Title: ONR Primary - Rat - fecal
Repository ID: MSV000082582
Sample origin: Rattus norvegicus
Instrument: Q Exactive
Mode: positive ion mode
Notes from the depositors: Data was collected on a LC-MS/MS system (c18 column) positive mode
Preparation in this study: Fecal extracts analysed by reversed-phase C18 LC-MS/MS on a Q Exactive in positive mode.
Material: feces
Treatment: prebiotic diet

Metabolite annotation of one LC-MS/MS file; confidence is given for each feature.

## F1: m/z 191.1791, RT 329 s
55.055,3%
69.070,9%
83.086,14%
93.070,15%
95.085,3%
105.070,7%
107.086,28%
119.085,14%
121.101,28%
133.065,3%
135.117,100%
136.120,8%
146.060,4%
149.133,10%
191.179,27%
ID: Ion formula C14H23+; adduct and structure open.
Peak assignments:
- m/z 69.070 C5H9+
- m/z 83.086 C6H11+
- m/z 93.070 C7H9+
- m/z 105.070 C8H9+
- m/z 107.086 C8H11+
- m/z 119.085 C9H11+
- m/z 121.101 C9H13+
- m/z 135.117 C10H15+
- m/z 149.133 C11H17+
- m/z 191.179 precursor

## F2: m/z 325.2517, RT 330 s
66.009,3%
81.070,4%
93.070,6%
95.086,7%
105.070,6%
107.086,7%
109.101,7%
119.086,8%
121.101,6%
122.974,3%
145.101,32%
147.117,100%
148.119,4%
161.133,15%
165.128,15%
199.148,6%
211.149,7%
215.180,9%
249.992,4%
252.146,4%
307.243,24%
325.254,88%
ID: Ion formula C23H33O+; adduct and structure open.
Peak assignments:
- m/z 81.070 C6H9+
- m/z 93.070 C7H9+
- m/z 95.086 C7H11+
- m/z 105.070 C8H9+
- m/z 107.086 C8H11+
- m/z 109.101 C8H13+
- m/z 119.086 C9H11+
- m/z 121.101 C9H13+
- m/z 145.101 C11H13+
- m/z 147.117 C11H15+
- m/z 161.133 C12H17+
- m/z 165.128 C11H17O+
- m/z 199.148 C15H19+
- m/z 211.149 C16H19+
- m/z 215.180 C16H23+
- m/z 307.243 C23H31+
- m/z 325.254 precursor

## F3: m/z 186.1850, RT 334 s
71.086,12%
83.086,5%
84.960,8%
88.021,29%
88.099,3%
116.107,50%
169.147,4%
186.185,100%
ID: C11H24NO+; most likely C11H23NO as [M+H]+. No structure assigned.
Possible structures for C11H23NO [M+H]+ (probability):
- CCC(C)CNC(=O)C(C)C(C)C (in silico) (0.12)
- N-[(2S)-2-methylbutyl]hexanamide, CCCCCC(=O)NCC(C)CC (0.08)
- 3-methyl-N-(2-methylbutyl)pentanamide, CCC(C)CNC(=O)CC(C)CC (0.08)
- N-pentylhexanamide, CCCCCNC(=O)CCCCC (0.07)
- none of these (0.65)
Peak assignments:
- m/z 71.086 C5H11+
- m/z 83.086 C6H11+
- m/z 116.107 C6H14NO+
- m/z 186.185 precursor

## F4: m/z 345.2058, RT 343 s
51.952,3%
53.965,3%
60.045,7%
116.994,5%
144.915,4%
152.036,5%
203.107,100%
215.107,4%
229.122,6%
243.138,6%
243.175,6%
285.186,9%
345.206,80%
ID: C21H29O4+; most likely C21H28O4 as [M+H]+. No structure assigned. Likely class: Prenol lipids.
Possible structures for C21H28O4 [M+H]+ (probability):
- COC(=O)C1(C)CCCC2(C)c3cc(O)c(C(C)C)cc3C(=O)CC12 (0.13)
- COC(=O)C1(C)CCCC2(C)c3cc(OC)c(C(C)=O)cc3CCC12 (0.10)
- COC(=O)C1(C)CCCC2(C)c3ccc(C(C)C)cc3OC(=O)CC12 (0.05)
- none of these (0.72)
Peak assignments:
- m/z 203.107 C13H15O2+
- m/z 215.107 C14H15O2+
- m/z 229.122 C15H17O2+
- m/z 243.138 C16H19O2+
- m/z 243.175 C17H23O+
- m/z 285.186 C19H25O2+
- m/z 345.206 precursor

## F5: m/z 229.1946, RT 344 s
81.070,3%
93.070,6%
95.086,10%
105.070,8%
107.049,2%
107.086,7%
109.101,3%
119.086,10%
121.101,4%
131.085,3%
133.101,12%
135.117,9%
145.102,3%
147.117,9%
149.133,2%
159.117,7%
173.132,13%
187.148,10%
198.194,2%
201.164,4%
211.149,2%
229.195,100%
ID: Ion formula C17H25+; adduct and structure open.
Peak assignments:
- m/z 81.070 C6H9+
- m/z 93.070 C7H9+
- m/z 95.086 C7H11+
- m/z 105.070 C8H9+
- m/z 107.086 C8H11+
- m/z 109.101 C8H13+
- m/z 119.086 C9H11+
- m/z 121.101 C9H13+
- m/z 131.085 C10H11+
- m/z 133.101 C10H13+
- m/z 135.117 C10H15+
- m/z 145.102 C11H13+
- m/z 147.117 C11H15+
- m/z 149.133 C11H17+
- m/z 159.117 C12H15+
- m/z 173.132 C13H17+
- m/z 187.148 C14H19+
- m/z 201.164 C15H21+
- m/z 229.195 precursor

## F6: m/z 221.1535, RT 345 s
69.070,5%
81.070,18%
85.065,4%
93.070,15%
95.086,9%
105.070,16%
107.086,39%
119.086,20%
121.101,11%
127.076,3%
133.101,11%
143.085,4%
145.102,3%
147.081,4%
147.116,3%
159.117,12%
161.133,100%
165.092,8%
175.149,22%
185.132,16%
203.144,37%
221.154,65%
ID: Ion formula C14H21O2+; adduct and structure open.
Peak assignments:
- m/z 69.070 C5H9+
- m/z 81.070 C6H9+
- m/z 85.065 C5H9O+
- m/z 93.070 C7H9+
- m/z 95.086 C7H11+
- m/z 105.070 C8H9+
- m/z 107.086 C8H11+
- m/z 119.086 C9H11+
- m/z 121.101 C9H13+
- m/z 133.101 C10H13+
- m/z 147.081 C10H11O+
- m/z 159.117 C12H15+
- m/z 161.133 C12H17+
- m/z 165.092 C10H13O2+
- m/z 175.149 C13H19+
- m/z 185.132 C14H17+
- m/z 203.144 C14H19O+
- m/z 221.154 precursor

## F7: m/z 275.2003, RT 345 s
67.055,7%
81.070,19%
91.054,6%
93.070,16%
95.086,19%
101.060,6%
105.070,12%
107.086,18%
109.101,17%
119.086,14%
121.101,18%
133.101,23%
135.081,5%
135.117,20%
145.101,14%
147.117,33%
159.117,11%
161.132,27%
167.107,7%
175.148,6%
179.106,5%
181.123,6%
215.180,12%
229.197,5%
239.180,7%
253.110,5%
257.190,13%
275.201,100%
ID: Ion formula C18H27O2+; adduct and structure open.
Peak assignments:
- m/z 67.055 C5H7+
- m/z 81.070 C6H9+
- m/z 91.054 C7H7+
- m/z 93.070 C7H9+
- m/z 95.086 C7H11+
- m/z 101.060 C5H9O2+
- m/z 105.070 C8H9+
- m/z 107.086 C8H11+
- m/z 109.101 C8H13+
- m/z 119.086 C9H11+
- m/z 121.101 C9H13+
- m/z 133.101 C10H13+
- m/z 135.081 C9H11O+
- m/z 135.117 C10H15+
- m/z 145.101 C11H13+
- m/z 147.117 C11H15+
- m/z 159.117 C12H15+
- m/z 161.132 C12H17+
- m/z 167.107 C10H15O2+
- m/z 175.148 C13H19+
- m/z 179.106 C11H15O2+
- m/z 181.123 C11H17O2+
- m/z 215.180 C16H23+
- m/z 239.180 C18H23+
- m/z 257.190 C18H25O+
- m/z 275.201 precursor

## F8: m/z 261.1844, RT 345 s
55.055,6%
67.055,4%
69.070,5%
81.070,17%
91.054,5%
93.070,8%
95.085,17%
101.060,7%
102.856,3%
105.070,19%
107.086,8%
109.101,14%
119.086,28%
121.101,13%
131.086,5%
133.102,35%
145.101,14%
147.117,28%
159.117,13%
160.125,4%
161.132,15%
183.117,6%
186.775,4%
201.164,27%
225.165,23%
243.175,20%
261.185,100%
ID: Ion formula C17H25O2+; adduct and structure open.
Peak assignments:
- m/z 55.055 C4H7+
- m/z 67.055 C5H7+
- m/z 69.070 C5H9+
- m/z 81.070 C6H9+
- m/z 91.054 C7H7+
- m/z 93.070 C7H9+
- m/z 95.085 C7H11+
- m/z 101.060 C5H9O2+
- m/z 105.070 C8H9+
- m/z 107.086 C8H11+
- m/z 109.101 C8H13+
- m/z 119.086 C9H11+
- m/z 121.101 C9H13+
- m/z 131.086 C10H11+
- m/z 133.102 C10H13+
- m/z 145.101 C11H13+
- m/z 147.117 C11H15+
- m/z 159.117 C12H15+
- m/z 160.125 C12H16+•
- m/z 161.132 C12H17+
- m/z 183.117 C14H15+
- m/z 201.164 C15H21+
- m/z 243.175 C17H23O+
- m/z 261.185 precursor

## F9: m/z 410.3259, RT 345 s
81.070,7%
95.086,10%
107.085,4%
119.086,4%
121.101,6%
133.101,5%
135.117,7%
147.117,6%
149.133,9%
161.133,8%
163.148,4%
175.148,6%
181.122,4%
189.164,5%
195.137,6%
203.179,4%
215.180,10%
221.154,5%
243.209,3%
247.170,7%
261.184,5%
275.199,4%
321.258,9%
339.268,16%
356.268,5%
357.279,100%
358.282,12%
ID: ChenoDeoxyCholic acid, CC(CCC(=O)O)C1CCC2C3C(O)CC4CC(O)CCC4(C)C3CCC12C or a close isomer (C24H40O4, [M+NH4]+). Likely class: Steroids and steroid derivatives.
Possible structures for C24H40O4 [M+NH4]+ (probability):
- Deoxycholic acid, CC(CCC(=O)O)C1CCC2C3CCC4CC(O)CCC4(C)C3CC(O)C12C (0.30)
- ChenoDeoxyCholic acid, CC(CCC(=O)O)C1CCC2C3C(O)CC4CC(O)CCC4(C)C3CCC12C (0.11)
- Hyodeoxycholic acid, CC(CCC(=O)O)C1CCC2C3CC(O)C4CC(O)CCC4(C)C3CCC12C (0.09)
- 11beta,12beta-Dihydroxy-5beta-cholan-24-oic Acid, CC(CCC(=O)O)C1CCC2C3CCC4CCCCC4(C)C3C(O)C(O)C12C (0.05)
- CC(CCC(=O)O)C1CCC2C3CCC4CC(O)CCC4(C)C3C(O)CC12C (0.05)
- none of these (0.40)
Peak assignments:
- m/z 81.070 C6H9+
- m/z 95.086 C7H11+
- m/z 119.086 C9H11+
- m/z 121.101 C9H13+
- m/z 133.101 C10H13+
- m/z 135.117 C10H15+
- m/z 147.117 C11H15+
- m/z 149.133 C11H17+
- m/z 161.133 C12H17+
- m/z 163.148 C12H19+
- m/z 175.148 C13H19+
- m/z 181.122 C11H17O2+
- m/z 189.164 C14H21+
- m/z 195.137 C12H19O2+
- m/z 215.180 C16H23+
- m/z 221.154 C14H21O2+
- m/z 321.258 C24H33+
- m/z 339.268 C24H35O+
- m/z 357.279 C24H37O2+

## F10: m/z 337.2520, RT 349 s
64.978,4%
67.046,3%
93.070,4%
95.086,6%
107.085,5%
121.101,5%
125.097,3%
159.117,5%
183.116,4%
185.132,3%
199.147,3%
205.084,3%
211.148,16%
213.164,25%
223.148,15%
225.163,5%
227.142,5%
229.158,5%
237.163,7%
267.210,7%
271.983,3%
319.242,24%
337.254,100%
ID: Ion formula C24H33O+; adduct and structure open.
Peak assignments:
- m/z 93.070 C7H9+
- m/z 95.086 C7H11+
- m/z 107.085 C8H11+
- m/z 121.101 C9H13+
- m/z 125.097 C8H13O+
- m/z 159.117 C12H15+
- m/z 183.116 C14H15+
- m/z 185.132 C14H17+
- m/z 199.147 C15H19+
- m/z 211.148 C16H19+
- m/z 213.164 C16H21+
- m/z 223.148 C17H19+
- m/z 225.163 C17H21+
- m/z 227.142 C16H19O+
- m/z 229.158 C16H21O+
- m/z 237.163 C18H21+
- m/z 267.210 C20H27+
- m/z 319.242 C24H31+
- m/z 337.254 precursor

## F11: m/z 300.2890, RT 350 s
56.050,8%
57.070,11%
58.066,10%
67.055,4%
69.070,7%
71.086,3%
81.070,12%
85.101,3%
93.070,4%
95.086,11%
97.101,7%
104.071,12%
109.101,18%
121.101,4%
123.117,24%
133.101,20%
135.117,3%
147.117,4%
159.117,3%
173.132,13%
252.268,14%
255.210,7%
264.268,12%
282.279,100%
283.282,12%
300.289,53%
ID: C18H38NO2+; most likely C18H37NO2 as [M+H]+. No structure assigned.
Peak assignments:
- m/z 56.050 C3H6N+
- m/z 57.070 C4H9+
- m/z 58.066 C3H8N+
- m/z 67.055 C5H7+
- m/z 69.070 C5H9+
- m/z 81.070 C6H9+
- m/z 93.070 C7H9+
- m/z 95.086 C7H11+
- m/z 97.101 C7H13+
- m/z 104.071 C4H10NO2+
- m/z 109.101 C8H13+
- m/z 123.117 C9H15+
- m/z 133.101 C10H13+
- m/z 252.268 C17H34N+
- m/z 264.268 C18H34N+
- m/z 282.279 C18H36NO+
- m/z 300.289 precursor

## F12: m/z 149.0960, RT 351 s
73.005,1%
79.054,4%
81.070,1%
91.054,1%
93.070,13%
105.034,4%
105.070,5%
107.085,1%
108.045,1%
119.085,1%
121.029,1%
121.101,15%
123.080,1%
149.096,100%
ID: Ion formula C10H13O+; adduct and structure open.
Peak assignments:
- m/z 79.054 C6H7+
- m/z 91.054 C7H7+
- m/z 93.070 C7H9+
- m/z 105.034 C7H5O+
- m/z 105.070 C8H9+
- m/z 107.085 C8H11+
- m/z 119.085 C9H11+
- m/z 121.101 C9H13+
- m/z 123.080 C8H11O+
- m/z 149.096 precursor

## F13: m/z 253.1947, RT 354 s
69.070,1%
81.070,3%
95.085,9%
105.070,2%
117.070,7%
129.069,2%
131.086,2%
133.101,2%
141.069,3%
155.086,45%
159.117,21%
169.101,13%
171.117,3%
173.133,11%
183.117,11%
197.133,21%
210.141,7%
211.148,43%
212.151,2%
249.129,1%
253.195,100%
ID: Ion formula C19H25+; adduct and structure open.
Peak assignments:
- m/z 81.070 C6H9+
- m/z 95.085 C7H11+
- m/z 105.070 C8H9+
- m/z 117.070 C9H9+
- m/z 129.069 C10H9+
- m/z 131.086 C10H11+
- m/z 133.101 C10H13+
- m/z 141.069 C11H9+
- m/z 155.086 C12H11+
- m/z 159.117 C12H15+
- m/z 169.101 C13H13+
- m/z 171.117 C13H15+
- m/z 173.133 C13H17+
- m/z 183.117 C14H15+
- m/z 197.133 C15H17+
- m/z 210.141 C16H18+•
- m/z 211.148 C16H19+
- m/z 253.195 precursor

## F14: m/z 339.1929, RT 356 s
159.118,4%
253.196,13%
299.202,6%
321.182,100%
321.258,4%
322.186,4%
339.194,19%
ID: C20H28NaO3+; most likely C20H28O3 as [M+Na]+. No structure assigned.
Possible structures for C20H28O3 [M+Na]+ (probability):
- CC(C)(O)c1ccc2c(c1)CCC1C(C)(C(=O)O)CCCC21C (0.46)
- CC(C)c1ccc2c(c1)C(O)CC1C(C)(C(=O)O)CCCC21C (0.10)
- none of these (0.44)
Peak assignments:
- m/z 253.196 C19H25+
- m/z 299.202 C20H27O2+
- m/z 321.182 C20H26NaO2+
- m/z 339.194 precursor

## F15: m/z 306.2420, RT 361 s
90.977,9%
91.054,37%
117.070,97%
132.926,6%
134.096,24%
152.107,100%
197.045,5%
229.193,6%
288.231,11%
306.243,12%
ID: Ion formula C19H32NO2+; adduct and structure open.
Peak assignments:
- m/z 91.054 C7H7+
- m/z 117.070 C9H9+
- m/z 134.096 C9H12N+
- m/z 152.107 C9H14NO+
- m/z 306.243 precursor

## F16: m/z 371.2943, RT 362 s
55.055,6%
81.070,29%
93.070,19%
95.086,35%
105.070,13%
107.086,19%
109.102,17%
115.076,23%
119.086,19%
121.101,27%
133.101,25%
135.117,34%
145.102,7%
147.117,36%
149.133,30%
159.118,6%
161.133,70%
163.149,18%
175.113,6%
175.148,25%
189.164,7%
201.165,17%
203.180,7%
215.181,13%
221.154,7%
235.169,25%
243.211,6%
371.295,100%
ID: Ion formula C25H39O2+; adduct and structure open. Likely class: Steroids and steroid derivatives.
Peak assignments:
- m/z 55.055 C4H7+
- m/z 81.070 C6H9+
- m/z 93.070 C7H9+
- m/z 95.086 C7H11+
- m/z 105.070 C8H9+
- m/z 107.086 C8H11+
- m/z 109.102 C8H13+
- m/z 115.076 C6H11O2+
- m/z 119.086 C9H11+
- m/z 121.101 C9H13+
- m/z 133.101 C10H13+
- m/z 135.117 C10H15+
- m/z 145.102 C11H13+
- m/z 147.117 C11H15+
- m/z 149.133 C11H17+
- m/z 159.118 C12H15+
- m/z 161.133 C12H17+
- m/z 163.149 C12H19+
- m/z 175.148 C13H19+
- m/z 189.164 C14H21+
- m/z 201.165 C15H21+
- m/z 203.180 C15H23+
- m/z 215.181 C16H23+
- m/z 221.154 C14H21O2+
- m/z 235.169 C15H23O2+
- m/z 243.211 C18H27+
- m/z 371.295 precursor

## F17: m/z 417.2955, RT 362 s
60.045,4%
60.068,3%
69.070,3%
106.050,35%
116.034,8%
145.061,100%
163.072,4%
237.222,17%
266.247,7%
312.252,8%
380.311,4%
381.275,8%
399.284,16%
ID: C21H41N2O6+; most likely C21H40N2O6 as [M+H]+. No structure assigned. Likely class: Carboxylic acids and derivatives.
Possible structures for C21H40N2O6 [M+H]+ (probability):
- CCCCCCCCCCCCCC(O)CC(=O)NCC(=O)NC(CO)C(=O)O (in silico) (0.15)
- CC(C)CCCCCCCCCCC(O)CC(=O)NCC(=O)NC(CO)C(=O)O (in silico) (0.06)
- none of these (0.79)
Peak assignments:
- m/z 106.050 C3H8NO3+
- m/z 116.034 C4H6NO3+
- m/z 145.061 C5H9N2O3+
- m/z 163.072 C5H11N2O4+
- m/z 237.222 C16H29O+
- m/z 266.247 C17H32NO+
- m/z 312.252 C18H34NO3+
- m/z 381.275 C21H37N2O4+
- m/z 399.284 C21H39N2O5+

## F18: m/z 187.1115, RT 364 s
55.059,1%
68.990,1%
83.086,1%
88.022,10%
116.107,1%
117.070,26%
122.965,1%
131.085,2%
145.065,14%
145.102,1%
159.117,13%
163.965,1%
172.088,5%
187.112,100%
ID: Ion formula C13H15O+; adduct and structure open.
Peak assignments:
- m/z 83.086 C6H11+
- m/z 117.070 C9H9+
- m/z 131.085 C10H11+
- m/z 145.065 C10H9O+
- m/z 159.117 C12H15+
- m/z 172.088 C12H12O+•
- m/z 187.112 precursor

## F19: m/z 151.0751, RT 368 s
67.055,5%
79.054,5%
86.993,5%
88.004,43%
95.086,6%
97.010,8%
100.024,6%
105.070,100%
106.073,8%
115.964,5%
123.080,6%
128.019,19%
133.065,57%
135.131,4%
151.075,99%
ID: C9H11O2+; most likely C9H10O2 as [M+H]+. No structure assigned.
Possible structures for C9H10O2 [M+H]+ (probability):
- Hydrocinnamic acid, O=C(O)CCc1ccccc1 (0.30)
- CC(=O)c1cc(C)ccc1O (0.05)
- none of these (0.65)
Peak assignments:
- m/z 67.055 C5H7+
- m/z 79.054 C6H7+
- m/z 95.086 C7H11+
- m/z 105.070 C8H9+
- m/z 123.080 C8H11O+
- m/z 133.065 C9H9O+
- m/z 151.075 precursor

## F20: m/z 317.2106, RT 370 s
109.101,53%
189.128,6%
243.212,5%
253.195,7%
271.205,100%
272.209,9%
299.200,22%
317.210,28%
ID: Ion formula C20H29O3+; adduct and structure open.
Peak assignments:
- m/z 109.101 C8H13+
- m/z 189.128 C13H17O+
- m/z 253.195 C19H25+
- m/z 271.205 C19H27O+
- m/z 299.200 C20H27O2+
- m/z 317.210 precursor
